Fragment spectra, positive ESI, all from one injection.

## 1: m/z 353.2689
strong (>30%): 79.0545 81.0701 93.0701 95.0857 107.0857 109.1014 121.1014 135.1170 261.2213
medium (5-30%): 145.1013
[M+H]+ of MG 18:3, C21H36O4. RT = 13.1 min.
Peaks:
  79.0545 C6H7+
  81.0701 C6H9+
  93.0701 C7H9+
  95.0857 C7H11+
  107.0857 C8H11+
  109.1014 C8H13+
  121.1014 C9H13+
  135.1170 C10H15+
  145.1013 C11H13+
  261.2213 C18H29O+ loss of C3H8O3

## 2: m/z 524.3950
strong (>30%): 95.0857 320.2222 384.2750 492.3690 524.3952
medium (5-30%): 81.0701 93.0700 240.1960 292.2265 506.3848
Ion formula C30H54NO6+; adduct and structure open. RT = 13.7 min.
Peaks:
  81.0701 C6H9+
  93.0700 C7H9+
  95.0857 C7H11+
  240.1960 C14H26NO2+
  292.2265 C18H30NO2+
  320.2222 C19H30NO3+
  384.2750 C21H38NO5+
  492.3690 C29H50NO5+ loss of CH4O
  506.3848 C30H52NO5+ loss of H2O
  524.3952 C30H54NO6+ (precursor)

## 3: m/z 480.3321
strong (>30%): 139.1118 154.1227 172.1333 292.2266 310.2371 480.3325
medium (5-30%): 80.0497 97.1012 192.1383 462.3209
Tentative composition C27H46NO6+. RT = 12.2 min.
Peaks:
  80.0497 C5H6N+
  97.1012 C7H13+
  139.1118 C9H15O+
  154.1227 C9H16NO+
  172.1333 C9H18NO2+
  192.1383 C12H18NO+
  292.2266 C18H30NO2+
  310.2371 C18H32NO3+
  462.3209 C27H44NO5+ loss of H2O
  480.3325 C27H46NO6+ (precursor)

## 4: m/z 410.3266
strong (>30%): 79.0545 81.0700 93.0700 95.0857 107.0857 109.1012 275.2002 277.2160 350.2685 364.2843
Ion formula C24H44NO4+; adduct and structure open. RT = 13.7 min.
Peaks:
  79.0545 C6H7+
  81.0700 C6H9+
  93.0700 C7H9+
  95.0857 C7H11+
  107.0857 C8H11+
  109.1012 C8H13+
  277.2160 C18H29O2+
  350.2685 C21H36NO3+ loss of C3H8O
  364.2843 C22H38NO3+ loss of C2H6O

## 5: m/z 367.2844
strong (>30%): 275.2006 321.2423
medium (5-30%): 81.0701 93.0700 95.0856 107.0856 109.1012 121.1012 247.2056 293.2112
Ion C22H39O4+, likely [M+H]+ of C22H38O4; structure open. RT = 13.8 min.
Peaks:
  81.0701 C6H9+
  93.0700 C7H9+
  95.0856 C7H11+
  107.0856 C8H11+
  109.1012 C8H13+
  121.1012 C9H13+
  247.2056 C17H27O+
  293.2112 C18H29O3+ loss of C4H10O
  321.2423 C20H33O3+ loss of C2H6O

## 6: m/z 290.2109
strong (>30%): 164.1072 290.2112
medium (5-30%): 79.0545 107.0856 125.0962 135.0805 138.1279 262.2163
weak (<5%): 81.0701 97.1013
Ion formula C18H28NO2+; adduct and structure open. RT = 12.0 min.
Peaks:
  79.0545 C6H7+
  81.0701 C6H9+
  107.0856 C8H11+
  125.0962 C8H13O+
  135.0805 C9H11O+
  138.1279 C9H16N+
  164.1072 C10H14NO+
  262.2163 C17H28NO+ loss of CO
  290.2112 C18H28NO2+ (precursor)

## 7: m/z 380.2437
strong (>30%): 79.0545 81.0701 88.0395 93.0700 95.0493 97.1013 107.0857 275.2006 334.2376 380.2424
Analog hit: FA 18:2;O3 | [M+H-2H2O]+ | delta +87.0320 | +C3H5NO2. 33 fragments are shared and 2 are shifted. Ion formula C21H34NO5+. The scaffold is a hypothesis. RT = 12.7 min.
Peaks:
  79.0545 C6H7+
  81.0701 C6H9+
  93.0700 C7H9+
  95.0493 C6H7O+
  97.1013 C7H13+
  107.0857 C8H11+
  275.2006 C18H27O2+
  334.2376 C20H32NO3+ loss of CH2O2
  380.2424 C21H34NO5+ (precursor)

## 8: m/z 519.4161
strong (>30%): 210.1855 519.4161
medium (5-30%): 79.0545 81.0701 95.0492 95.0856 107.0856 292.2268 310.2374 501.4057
Tentative composition C31H55N2O4+. RT = 13.5 min.
Peaks:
  79.0545 C6H7+
  81.0701 C6H9+
  95.0492 C6H7O+
  95.0856 C7H11+
  107.0856 C8H11+
  210.1855 C13H24NO+
  292.2268 C18H30NO2+
  310.2374 C18H32NO3+
  501.4057 C31H53N2O3+ loss of H2O
  519.4161 C31H55N2O4+ (precursor)

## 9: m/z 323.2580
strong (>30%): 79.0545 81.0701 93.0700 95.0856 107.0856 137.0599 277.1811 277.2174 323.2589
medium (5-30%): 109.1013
Ion formula C20H35O3+; adduct and structure open. RT = 13.0 min.
Peaks:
  79.0545 C6H7+
  81.0701 C6H9+
  93.0700 C7H9+
  95.0856 C7H11+
  107.0856 C8H11+
  109.1013 C8H13+
  137.0599 C8H9O2+
  277.2174 C18H29O2+ loss of C2H6O
  323.2589 C20H35O3+ (precursor)

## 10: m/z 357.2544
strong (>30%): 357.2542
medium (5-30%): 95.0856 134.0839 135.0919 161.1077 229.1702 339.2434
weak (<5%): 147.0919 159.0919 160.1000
Ion formula C22H33N2O2+; adduct and structure open. RT = 13.1 min.
Peaks:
  95.0856 C7H11+
  134.0839 C8H10N2+•
  135.0919 C8H11N2+
  147.0919 C9H11N2+
  159.0919 C10H11N2+
  160.1000 C10H12N2+•
  161.1077 C10H13N2+
  229.1702 C15H21N2+
  339.2434 C22H31N2O+ loss of H2O
  357.2542 C22H33N2O2+ (precursor)

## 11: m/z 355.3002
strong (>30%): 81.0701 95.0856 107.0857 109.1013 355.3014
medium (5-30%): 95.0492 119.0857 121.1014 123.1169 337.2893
Ion formula C25H39O+; adduct and structure open. RT = 13.4 min.
Peaks:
  81.0701 C6H9+
  95.0492 C6H7O+
  95.0856 C7H11+
  107.0857 C8H11+
  109.1013 C8H13+
  119.0857 C9H11+
  121.1014 C9H13+
  123.1169 C9H15+
  337.2893 C25H37+ loss of H2O
  355.3014 C25H39O+ (precursor)

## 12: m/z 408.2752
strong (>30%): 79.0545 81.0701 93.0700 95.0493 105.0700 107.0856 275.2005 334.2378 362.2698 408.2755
Ion formula C23H38NO5+; adduct and structure open. RT = 13.4 min.
Peaks:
  79.0545 C6H7+
  81.0701 C6H9+
  93.0700 C7H9+
  95.0493 C6H7O+
  105.0700 C8H9+
  107.0856 C8H11+
  275.2005 C18H27O2+
  334.2378 C20H32NO3+ loss of C3H6O2
  362.2698 C22H36NO3+ loss of CH2O2
  408.2755 C23H38NO5+ (precursor)

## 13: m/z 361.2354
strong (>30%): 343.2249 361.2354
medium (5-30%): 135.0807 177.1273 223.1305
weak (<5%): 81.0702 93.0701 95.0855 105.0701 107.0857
Ion C20H34NaO4+, likely [M+Na]+ of C20H34O4; structure open. RT = 13.5 min.
Peaks:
  81.0702 C6H9+
  135.0807 C9H11O+
  177.1273 C12H17O+
  223.1305 C11H20NaO3+
  343.2249 C20H32NaO3+ loss of H2O
  361.2354 C20H34NaO4+ (precursor)

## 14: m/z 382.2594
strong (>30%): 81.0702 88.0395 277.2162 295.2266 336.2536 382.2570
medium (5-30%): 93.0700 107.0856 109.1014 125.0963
Ion C21H36NO5+, likely [M+H]+ of C21H35NO5; structure open. Likely class: Carboxylic acids and derivatives. RT = 13.3 min.
Peaks:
  81.0702 C6H9+
  88.0395 C3H6NO2+
  93.0700 C7H9+
  107.0856 C8H11+
  109.1014 C8H13+
  125.0963 C8H13O+
  277.2162 C18H29O2+
  295.2266 C18H31O3+ loss of C3H5NO2
  336.2536 C20H34NO3+ loss of CH2O2
  382.2570 C21H36NO5+ (precursor)

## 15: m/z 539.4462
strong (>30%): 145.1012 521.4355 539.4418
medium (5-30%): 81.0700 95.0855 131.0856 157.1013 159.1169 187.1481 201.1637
Tentative composition C36H59O3+. RT = 12.3 min.
Peaks:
  81.0700 C6H9+
  95.0855 C7H11+
  131.0856 C10H11+
  145.1012 C11H13+
  157.1013 C12H13+
  159.1169 C12H15+
  187.1481 C14H19+
  201.1637 C15H21+
  521.4355 C36H57O2+ loss of H2O
  539.4418 C36H59O3+ (precursor)

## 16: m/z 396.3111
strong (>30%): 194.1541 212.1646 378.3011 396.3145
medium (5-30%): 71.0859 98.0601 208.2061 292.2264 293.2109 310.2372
Ion formula C23H42NO4+; adduct and structure open. RT = 12.3 min.
Peaks:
  71.0859 C5H11+
  98.0601 C5H8NO+
  194.1541 C12H20NO+
  208.2061 C14H26N+
  212.1646 C12H22NO2+
  292.2264 C18H30NO2+
  293.2109 C18H29O3+
  310.2372 C18H32NO3+ loss of C5H10O
  378.3011 C23H40NO3+ loss of H2O
  396.3145 C23H42NO4+ (precursor)

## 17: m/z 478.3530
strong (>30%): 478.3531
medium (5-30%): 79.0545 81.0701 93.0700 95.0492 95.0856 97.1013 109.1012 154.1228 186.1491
Tentative composition C28H48NO5+. RT = 13.4 min.
Peaks:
  79.0545 C6H7+
  81.0701 C6H9+
  93.0700 C7H9+
  95.0492 C6H7O+
  95.0856 C7H11+
  97.1013 C7H13+
  109.1012 C8H13+
  154.1228 C9H16NO+
  186.1491 C10H20NO2+
  478.3531 C28H48NO5+ (precursor)

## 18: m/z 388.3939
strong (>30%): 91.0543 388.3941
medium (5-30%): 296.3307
N-Benzyldimethylstearyl ammonium, CCCCCCCCCCCCCCCCCC[N+](C)(C)Cc1ccccc1 or a close isomer (C27H50N, [M]+). RT = 11.9 min.
Candidates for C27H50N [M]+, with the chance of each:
  N-Benzyldimethylstearyl ammonium, CCCCCCCCCCCCCCCCCC[N+](C)(C)Cc1ccccc1 0.96
  none of these 0.04
Peaks:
  91.0543 C7H7+
  296.3307 C20H42N+ loss of C7H8
  388.3941 C27H50N+ (precursor)

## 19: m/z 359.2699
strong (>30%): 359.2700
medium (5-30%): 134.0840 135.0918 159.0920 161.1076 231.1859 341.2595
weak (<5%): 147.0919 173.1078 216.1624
Level 4: C22H34N2O2 | [M+H]+. RT = 13.6 min.
Peaks:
  134.0840 C8H10N2+•
  135.0918 C8H11N2+
  147.0919 C9H11N2+
  159.0920 C10H11N2+
  161.1076 C10H13N2+
  173.1078 C11H13N2+
  216.1624 C14H20N2+•
  231.1859 C15H23N2+
  341.2595 C22H33N2O+ loss of H2O
  359.2700 C22H35N2O2+ (precursor)

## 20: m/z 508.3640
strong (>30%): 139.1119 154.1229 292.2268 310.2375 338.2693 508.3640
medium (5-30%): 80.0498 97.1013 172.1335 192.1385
Tentative composition C29H50NO6+. RT = 13.4 min.
Peaks:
  80.0498 C5H6N+
  97.1013 C7H13+
  139.1119 C9H15O+
  154.1229 C9H16NO+
  172.1335 C9H18NO2+
  192.1385 C12H18NO+
  292.2268 C18H30NO2+
  310.2375 C18H32NO3+
  338.2693 C20H36NO3+
  508.3640 C29H50NO6+ (precursor)

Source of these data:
Organism: Solanum lycopersicum
Instrument: Q Exactive
Sample metadata: time: 1 days post planting; method: Scherzo column, positive ESI, Q Exactive; extract: methanol-water (1:1); material: Seedling
Title: Tomato Endophyte Positive Mode
